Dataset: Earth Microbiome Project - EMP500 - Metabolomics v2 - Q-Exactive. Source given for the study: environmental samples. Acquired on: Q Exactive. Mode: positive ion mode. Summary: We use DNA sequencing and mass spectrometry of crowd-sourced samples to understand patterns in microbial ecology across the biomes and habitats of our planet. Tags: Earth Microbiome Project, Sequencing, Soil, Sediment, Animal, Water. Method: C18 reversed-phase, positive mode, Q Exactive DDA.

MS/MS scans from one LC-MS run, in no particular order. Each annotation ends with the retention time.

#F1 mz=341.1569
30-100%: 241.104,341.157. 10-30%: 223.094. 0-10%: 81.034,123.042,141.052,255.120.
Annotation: C15H26NaO7+; most likely C15H26O7 as [M+Na]+. No structure assigned. Eluted at 4.3 min.
Fragment ions: 341.157 precursor | 255.120 C11H20NaO5+ (loss of C4H6O2) | 241.104 C10H18NaO5+ (loss of C5H8O2) | 223.094 C10H16NaO4+ (loss of C5H10O3) | 141.052 C5H10NaO3+ | 123.042 C5H8NaO2+ | 81.034 C5H5O+

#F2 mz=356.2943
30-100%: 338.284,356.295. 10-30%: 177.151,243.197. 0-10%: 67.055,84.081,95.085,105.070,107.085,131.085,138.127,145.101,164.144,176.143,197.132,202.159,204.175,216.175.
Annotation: Composition C24H38NO+; not identified further. Eluted at 4.4 min.
Candidates for C24H37NO [M+H]+, with the chance of each: CC12CCC(N3CCCCC3)=CC1=CCC1C2CCC2(C)C(O)CCC12 11% | CC12CCC(N3CCCC3)=CC1=CCC1C2CCC2(C)C1CCC2(C)O 9% | CC1C=C2CC(O)CCC2(C)C2CCC3(C)C(N4CCCC4)=CCC3C12 5% | not listed 75%
Fragment ions: 356.295 precursor | 338.284 C24H36N+ (loss of H2O) | 243.197 C17H25N+• | 216.175 C15H22N+ (loss of C9H16O) | 204.175 C14H22N+ (loss of C10H16O) | 202.159 C14H20N+ (loss of C10H18O) | 197.132 C15H17+ (loss of C9H21NO) | 177.151 C12H19N+• | 176.143 C12H18N+ (loss of C12H20O) | 164.144 C11H18N+ (loss of C13H20O) | 145.101 C11H13+ | 138.127 C9H16N+ | 131.085 C10H11+ | 107.085 C8H11+ | 105.070 C8H9+ | 95.085 C7H11+ | 84.081 C5H10N+ | 67.055 C5H7+

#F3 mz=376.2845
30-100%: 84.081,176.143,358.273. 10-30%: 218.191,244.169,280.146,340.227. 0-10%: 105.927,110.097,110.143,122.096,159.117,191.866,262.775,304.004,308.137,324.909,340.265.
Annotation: Composition C23H38NO3+; not identified further. Eluted at 4.1 min.
Candidates for C23H37NO3 [M+H]+, with the chance of each: COC(=O)CCC12C3CCCC4(O)C3CC3CN4C1C(C(C)C)CCC32C 11% | calyciphylline O, COC(=O)CCC12C3NC4C(C(O)CC45CCCC51)C2(C)CCC3C(C)C 3% | not listed 86%
Fragment ions: 358.273 C23H36NO2+ (loss of H2O) | 244.169 C16H22NO+ (loss of C7H16O2) | 218.191 C15H24N+ (loss of C8H14O3) | 176.143 C12H18N+ | 159.117 C12H15+ | 122.096 C8H12N+ | 110.097 C7H12N+ | 84.081 C5H10N+

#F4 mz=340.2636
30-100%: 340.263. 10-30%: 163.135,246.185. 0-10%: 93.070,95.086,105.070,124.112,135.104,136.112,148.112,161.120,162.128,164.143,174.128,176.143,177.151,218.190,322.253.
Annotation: C23H34NO+; most likely C23H33NO as [M+H]+. No structure assigned. Eluted at 4.2 min.
Fragment ions: 340.263 precursor | 322.253 C23H32N+ (loss of H2O) | 246.185 C16H24NO+ (loss of C7H10) | 218.190 C15H24N+ (loss of C8H10O) | 176.143 C12H18N+ (loss of C11H16O) | 174.128 C12H16N+ (loss of C11H18O) | 164.143 C11H18N+ (loss of C12H16O) | 163.135 C11H17N+• | 162.128 C11H16N+ (loss of C12H18O) | 161.120 C11H15N+• | 148.112 C10H14N+ (loss of C13H20O) | 136.112 C9H14N+ | 135.104 C9H13N+• | 124.112 C8H14N+ | 105.070 C8H9+ | 95.086 C7H11+ | 93.070 C7H9+

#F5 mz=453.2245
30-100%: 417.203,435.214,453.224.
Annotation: Composition C25H34NaO6+; not identified further. Another ion of the same compound would help confirm this. Eluted at 4.9 min.
Fragment ions: 453.224 precursor | 435.214 C25H32NaO5+ (loss of H2O)

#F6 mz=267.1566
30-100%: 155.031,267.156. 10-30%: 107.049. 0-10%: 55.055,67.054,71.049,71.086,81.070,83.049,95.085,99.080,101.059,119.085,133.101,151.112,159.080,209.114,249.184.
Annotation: C13H24NaO4+; most likely C13H24O4 as [M+Na]+. No structure assigned. Eluted at 5.3 min.
Fragment ions: 267.156 precursor | 209.114 C10H18NaO3+ (loss of C3H6O) | 155.031 C5H8NaO4+ (loss of C8H16) | 151.112 C10H15O+ (loss of C3H9NaO3) | 119.085 C9H11+ (loss of C4H13NaO4) | 107.049 C7H7O+ (loss of C6H17NaO3) | 99.080 C6H11O+ (loss of C7H13NaO3) | 95.085 C7H11+ (loss of C6H13NaO4) | 83.049 C5H7O+ (loss of C8H17NaO3) | 81.070 C6H9+ (loss of C7H15NaO4) | 71.049 C4H7O+ (loss of C9H17NaO3) | 67.054 C5H7+ | 55.055 C4H7+

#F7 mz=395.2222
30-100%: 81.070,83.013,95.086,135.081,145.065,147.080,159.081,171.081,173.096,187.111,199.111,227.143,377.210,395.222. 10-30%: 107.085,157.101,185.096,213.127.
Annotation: Composition C25H31O4+; not identified further. Eluted at 4.0 min.
Fragment ions: 395.222 precursor | 377.210 C25H29O3+ (loss of H2O) | 227.143 C16H19O+ (loss of C9H12O3) | 213.127 C15H17O+ (loss of C10H14O3) | 199.111 C14H15O+ (loss of C11H16O3) | 187.111 C13H15O+ | 185.096 C13H13O+ | 173.096 C12H13O+ | 171.081 C12H11O+ | 159.081 C11H11O+ | 157.101 C12H13+ | 147.080 C10H11O+ | 145.065 C10H9O+ | 135.081 C9H11O+ | 107.085 C8H11+ | 95.086 C7H11+ | 83.013 C4H3O2+ | 81.070 C6H9+

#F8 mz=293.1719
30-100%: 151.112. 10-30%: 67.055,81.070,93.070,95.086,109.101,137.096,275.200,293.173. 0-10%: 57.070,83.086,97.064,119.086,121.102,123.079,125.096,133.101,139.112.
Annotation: Composition C15H26NaO4+; not identified further. Another ion of the same compound would help confirm this. Eluted at 5.7 min.
Fragment ions: 293.173 precursor | 151.112 C10H15O+ (loss of C5H11NaO3) | 139.112 C9H15O+ (loss of C6H11NaO3) | 137.096 C9H13O+ (loss of C6H13NaO3) | 133.101 C10H13+ (loss of C5H13NaO4) | 125.096 C8H13O+ (loss of C7H13NaO3) | 123.079 C8H11O+ (loss of C7H15NaO3) | 121.102 C9H13+ (loss of C6H13NaO4) | 119.086 C9H11+ (loss of C6H15NaO4) | 109.101 C8H13+ (loss of C7H13NaO4) | 97.064 C6H9O+ (loss of C9H17NaO3) | 95.086 C7H11+ (loss of C8H15NaO4) | 93.070 C7H9+ | 83.086 C6H11+ | 81.070 C6H9+ | 67.055 C5H7+ | 57.070 C4H9+

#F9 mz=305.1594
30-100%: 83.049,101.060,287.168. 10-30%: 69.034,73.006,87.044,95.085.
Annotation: C14H25O7+; most likely C14H24O7 as [M+H]+. No structure assigned. Eluted at 3.9 min.
Fragment ions: 101.060 C5H9O2+ | 95.085 C7H11+ | 87.044 C4H7O2+ | 83.049 C5H7O+ | 69.034 C4H5O+

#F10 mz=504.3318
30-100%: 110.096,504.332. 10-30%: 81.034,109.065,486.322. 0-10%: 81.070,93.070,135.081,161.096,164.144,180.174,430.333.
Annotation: Composition C29H46NO6+; not identified further. Eluted at 4.3 min.
Fragment ions: 504.332 precursor | 486.322 C29H44NO5+ (loss of H2O) | 430.333 C27H44NO3+ (loss of C2H2O3) | 164.144 C11H18N+ | 161.096 C11H13O+ | 135.081 C9H11O+ | 110.096 C7H12N+ | 109.065 C7H9O+ | 81.034 C5H5O+

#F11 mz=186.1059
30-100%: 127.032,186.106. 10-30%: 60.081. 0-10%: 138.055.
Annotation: Composition C8H16N3S+; not identified further. Possibly formed in the source. Eluted at 5.3 min.
Fragment ions: 186.106 precursor | 127.032 C5H7N2S+ (loss of C3H9N) | 60.081 C3H10N+ (loss of C5H6N2S)

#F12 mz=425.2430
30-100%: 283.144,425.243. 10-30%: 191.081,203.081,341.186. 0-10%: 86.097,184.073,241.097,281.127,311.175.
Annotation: C25H33N2O4+; most likely C25H32N2O4 as [M+H]+. No structure assigned. Eluted at 4.4 min.
Fragment ions: 425.243 precursor | 341.186 C20H25N2O3+ (loss of C5H8O) | 311.175 C19H23N2O2+ (loss of C6H10O2) | 283.144 C17H19N2O2+ (loss of C8H14O2) | 241.097 C14H13N2O2+ (loss of C11H20O2) | 203.081 C11H11N2O2+ | 191.081 C10H11N2O2+

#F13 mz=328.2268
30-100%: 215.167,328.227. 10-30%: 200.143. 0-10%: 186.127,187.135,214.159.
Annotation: Composition C21H30NO2+; not identified further. Eluted at 4.5 min.
Fragment ions: 328.227 precursor | 215.167 C15H21N+• | 214.159 C15H20N+ (loss of C6H10O2) | 200.143 C14H18N+ (loss of C7H12O2)

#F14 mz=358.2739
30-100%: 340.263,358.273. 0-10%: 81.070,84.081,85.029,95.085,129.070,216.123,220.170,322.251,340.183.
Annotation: Composition C23H36NO2+; not identified further. Eluted at 4.4 min.
Fragment ions: 358.273 precursor | 340.263 C23H34NO+ (loss of H2O) | 220.170 C14H22NO+ (loss of C9H14O) | 85.029 C4H5O2+

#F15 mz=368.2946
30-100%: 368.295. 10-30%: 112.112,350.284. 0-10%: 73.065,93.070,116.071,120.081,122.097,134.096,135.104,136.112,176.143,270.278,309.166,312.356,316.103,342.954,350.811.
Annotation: Tentative composition C25H38NO+. Eluted at 4.3 min.
Fragment ions: 368.295 precursor | 350.284 C25H36N+ (loss of H2O) | 176.143 C12H18N+ (loss of C13H20O) | 136.112 C9H14N+ | 135.104 C9H13N+• | 134.096 C9H12N+ | 122.097 C8H12N+ | 120.081 C8H10N+ | 112.112 C7H14N+ | 93.070 C7H9+ | 73.065 C4H9O+

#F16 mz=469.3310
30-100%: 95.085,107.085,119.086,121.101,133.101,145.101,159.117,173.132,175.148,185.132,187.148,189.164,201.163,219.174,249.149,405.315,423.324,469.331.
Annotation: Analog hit: Asiatic Acid | CC1CCC2(C(=O)O)CCC3(C)C(=CCC4C5(C)CC(O)C(O)C(C)(CO)C5CCC43C)C2C1C | [M+H-H2O]+ | delta -2.0157 | -H2. (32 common, 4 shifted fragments) That gives C30H45O4+. The scaffold is a hypothesis. Eluted at 4.7 min.
Fragment ions: 469.331 precursor | 423.324 C29H43O2+ (loss of CH2O2) | 405.315 C29H41O+ (loss of CH2O2 + H2O) | 219.174 C15H23O+ | 201.163 C15H21+ | 189.164 C14H21+ | 187.148 C14H19+ | 185.132 C14H17+ | 175.148 C13H19+ | 173.132 C13H17+ | 159.117 C12H15+ | 145.101 C11H13+ | 133.101 C10H13+ | 121.101 C9H13+ | 119.086 C9H11+ | 107.085 C8H11+ | 95.085 C7H11+

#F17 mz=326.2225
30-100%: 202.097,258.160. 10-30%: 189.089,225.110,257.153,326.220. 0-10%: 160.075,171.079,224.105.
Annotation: C20H28N3O+; most likely C20H27N3O as [M+H]+. No structure assigned. Eluted at 4.8 min.
Fragment ions: 326.220 precursor | 258.160 C15H20N3O+ (loss of C5H8) | 257.153 C15H19N3O+• | 202.097 C11H12N3O+ (loss of C9H16) | 189.089 C10H11N3O+• | 160.075 C10H10NO+ (loss of C10H18N2)

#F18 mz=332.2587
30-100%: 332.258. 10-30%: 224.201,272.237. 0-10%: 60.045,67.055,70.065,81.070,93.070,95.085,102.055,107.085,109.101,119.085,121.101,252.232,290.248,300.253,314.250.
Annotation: Composition C21H34NO2+; not identified further. Eluted at 4.6 min.
Fragment ions: 332.258 precursor | 290.248 C19H32NO+ (loss of C2H2O) | 272.237 C19H30N+ (loss of C2H4O2) | 252.232 C16H30NO+ (loss of C5H4O) | 224.201 C14H26NO+ (loss of C7H8O) | 121.101 C9H13+ | 119.085 C9H11+ | 109.101 C8H13+ | 107.085 C8H11+ | 102.055 C4H8NO2+ | 95.085 C7H11+ | 93.070 C7H9+ | 81.070 C6H9+ | 70.065 C4H8N+ | 67.055 C5H7+ | 60.045 C2H6NO+

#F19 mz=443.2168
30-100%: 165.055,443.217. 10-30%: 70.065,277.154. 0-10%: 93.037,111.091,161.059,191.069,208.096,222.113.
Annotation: Composition C24H31N2O6+; not identified further. Class: Benzodioxoles. Eluted at 4.6 min.
Fragment ions: 443.217 precursor | 277.154 C15H21N2O3+ (loss of C9H10O3) | 222.113 C12H16NO3+ | 208.096 C11H14NO3+ | 165.055 C9H9O3+ | 161.059 C10H9O2+ | 111.091 C6H11N2+ | 70.065 C4H8N+

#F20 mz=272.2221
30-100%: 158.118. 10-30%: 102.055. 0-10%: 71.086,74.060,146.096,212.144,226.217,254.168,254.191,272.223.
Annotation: C15H30NO3+; most likely C15H29NO3 as [M+H]+. No structure assigned. Eluted at 4.0 min.
Fragment ions: 272.223 precursor | 158.118 C8H16NO2+ (loss of C7H14O) | 146.096 C10H12N+ (loss of C5H18O3) | 102.055 C4H8NO2+ (loss of C11H22O) | 71.086 C5H11+

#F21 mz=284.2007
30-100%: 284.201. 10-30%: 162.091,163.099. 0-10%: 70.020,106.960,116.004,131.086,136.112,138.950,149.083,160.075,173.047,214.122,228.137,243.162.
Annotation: Tentative composition C19H26NO+. Eluted at 4.9 min.
Fragment ions: 284.201 precursor | 243.162 C16H21NO+• | 228.137 C15H18NO+ (loss of C4H8) | 214.122 C14H16NO+ (loss of C5H10) | 163.099 C10H13NO+• | 162.091 C10H12NO+ (loss of C9H14) | 160.075 C10H10NO+ (loss of C9H16) | 149.083 C9H11NO+• | 136.112 C9H14N+ (loss of C10H12O) | 131.086 C10H11+ (loss of C9H15NO)

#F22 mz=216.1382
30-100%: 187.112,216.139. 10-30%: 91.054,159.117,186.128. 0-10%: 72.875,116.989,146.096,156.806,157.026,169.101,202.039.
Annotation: C14H18NO+; most likely C14H17NO as [M+H]+. No structure assigned. Eluted at 5.7 min.
Fragment ions: 216.139 precursor | 187.112 C13H15O+ (loss of CH3N) | 186.128 C13H16N+ (loss of CH2O) | 169.101 C13H13+ (loss of CH5NO) | 159.117 C12H15+ (loss of C2H3NO) | 146.096 C10H12N+ (loss of C4H6O) | 91.054 C7H7+ (loss of C7H11NO)

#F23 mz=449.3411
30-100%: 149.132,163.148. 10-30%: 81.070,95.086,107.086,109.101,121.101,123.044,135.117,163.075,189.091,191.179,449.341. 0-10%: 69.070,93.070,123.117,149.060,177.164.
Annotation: Tentative composition C31H45O2+. Class: Prenol lipids. Eluted at 5.8 min.
Fragment ions: 449.341 precursor | 191.179 C14H23+ | 189.091 C12H13O2+ | 177.164 C13H21+ | 163.148 C12H19+ | 163.075 C10H11O2+ | 149.132 C11H17+ | 149.060 C9H9O2+ | 135.117 C10H15+ | 123.117 C9H15+ | 123.044 C7H7O2+ | 121.101 C9H13+ | 109.101 C8H13+ | 107.086 C8H11+ | 95.086 C7H11+ | 93.070 C7H9+ | 81.070 C6H9+ | 69.070 C5H9+

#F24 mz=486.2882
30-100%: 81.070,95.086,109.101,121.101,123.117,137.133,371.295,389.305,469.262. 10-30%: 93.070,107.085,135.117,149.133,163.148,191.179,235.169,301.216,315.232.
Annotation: C25H44NO6S+; most likely C25H40O6S as [M+NH4]+. No structure assigned. Eluted at 5.9 min.
Candidates for C25H40O6S [M+NH4]+, with the chance of each: halisulfate 9, CC1CCC2C(=CCCC2(C)C)C1(C)CCC(CCCC1=CC(=O)OC1)COS(=O)(=O)O 7% | CC1CCC2C(=CCCC2(C)C)C1(C)CCC(CCCC1=CCOC1=O)COS(=O)(=O)O 5% | not listed 88%
Fragment ions: 469.262 C25H41O6S+ (loss of NH3) | 389.305 C25H41O3+ (loss of H3NO3S) | 315.232 C21H31O2+ (loss of C4H13NO4S) | 301.216 C20H29O2+ (loss of C5H15NO4S) | 235.169 C15H23O2+ | 191.179 C14H23+ | 163.148 C12H19+ | 149.133 C11H17+ | 137.133 C10H17+ | 135.117 C10H15+ | 123.117 C9H15+ | 121.101 C9H13+ | 109.101 C8H13+ | 107.085 C8H11+ | 95.086 C7H11+ | 93.070 C7H9+ | 81.070 C6H9+

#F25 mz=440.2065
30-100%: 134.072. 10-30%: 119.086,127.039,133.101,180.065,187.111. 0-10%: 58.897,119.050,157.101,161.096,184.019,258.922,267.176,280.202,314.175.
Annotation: Tentative composition C25H30NO6+. Eluted at 5.3 min.
Fragment ions: 314.175 C19H24NO3+ (loss of C6H6O3) | 187.111 C13H15O+ | 180.065 C9H10NO3+ | 161.096 C11H13O+ | 157.101 C12H13+ | 134.072 C9H10O+• | 133.101 C10H13+ | 127.039 C6H7O3+ | 119.086 C9H11+ | 119.050 C8H7O+

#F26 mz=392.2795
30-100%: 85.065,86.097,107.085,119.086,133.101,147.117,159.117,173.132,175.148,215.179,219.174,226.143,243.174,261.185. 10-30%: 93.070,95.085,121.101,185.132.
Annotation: Composition C23H38NO4+; not identified further. Eluted at 5.0 min.
Fragment ions: 261.185 C17H25O2+ (loss of C6H13NO2) | 243.174 C17H23O+ (loss of C6H15NO3) | 226.143 C12H20NO3+ (loss of C11H18O) | 219.174 C15H23O+ (loss of C8H15NO3) | 215.179 C16H23+ (loss of C7H15NO4) | 185.132 C14H17+ | 175.148 C13H19+ | 173.132 C13H17+ | 159.117 C12H15+ | 147.117 C11H15+ | 133.101 C10H13+ | 121.101 C9H13+ | 119.086 C9H11+ | 107.085 C8H11+ | 95.085 C7H11+ | 93.070 C7H9+ | 86.097 C5H12N+ | 85.065 C5H9O+

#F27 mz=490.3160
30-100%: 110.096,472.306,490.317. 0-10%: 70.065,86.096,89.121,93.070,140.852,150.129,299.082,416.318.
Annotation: Composition C28H44NO6+; not identified further. Eluted at 4.3 min.
Fragment ions: 490.317 precursor | 472.306 C28H42NO5+ (loss of H2O) | 416.318 C26H42NO3+ (loss of C2H2O3) | 110.096 C7H12N+ | 93.070 C7H9+ | 86.096 C5H12N+ | 70.065 C4H8N+

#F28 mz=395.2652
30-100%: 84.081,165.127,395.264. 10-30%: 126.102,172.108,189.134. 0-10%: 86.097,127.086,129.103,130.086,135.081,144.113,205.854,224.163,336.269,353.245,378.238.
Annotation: C20H35N4O4+; most likely C20H34N4O4 as [M+H]+. No structure assigned. Class: Carboxylic acids and derivatives. Eluted at 4.5 min.
Fragment ions: 395.264 precursor | 378.238 C20H32N3O4+ (loss of NH3) | 353.245 C19H33N2O4+ (loss of CH2N2) | 189.134 C7H17N4O2+ | 172.108 C7H14N3O2+ | 165.127 C11H17O+ | 144.113 C6H14N3O+ | 135.081 C9H11O+ | 130.086 C6H12NO2+ | 129.103 C6H13N2O+ | 127.086 C6H11N2O+ | 126.102 C6H12N3+ | 84.081 C5H10N+

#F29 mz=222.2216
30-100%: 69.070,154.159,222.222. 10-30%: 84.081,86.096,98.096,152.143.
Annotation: C15H28N+; most likely C15H27N as [M+H]+. No structure assigned. Class: Organonitrogen compounds. Eluted at 4.2 min.
Candidates for C15H27N [M+H]+, with the chance of each: 3-methyl-N,N-bis(3-methylbut-2-enyl)but-2-en-1-amine, CC(C)=CCN(CC=C(C)C)CC=C(C)C 34% | not listed 66%
Fragment ions: 222.222 precursor | 154.159 C10H20N+ (loss of C5H8) | 152.143 C10H18N+ (loss of C5H10) | 98.096 C6H12N+ (loss of C9H16) | 86.096 C5H12N+ (loss of C10H16) | 84.081 C5H10N+ (loss of C10H18) | 69.070 C5H9+ (loss of C10H19N)
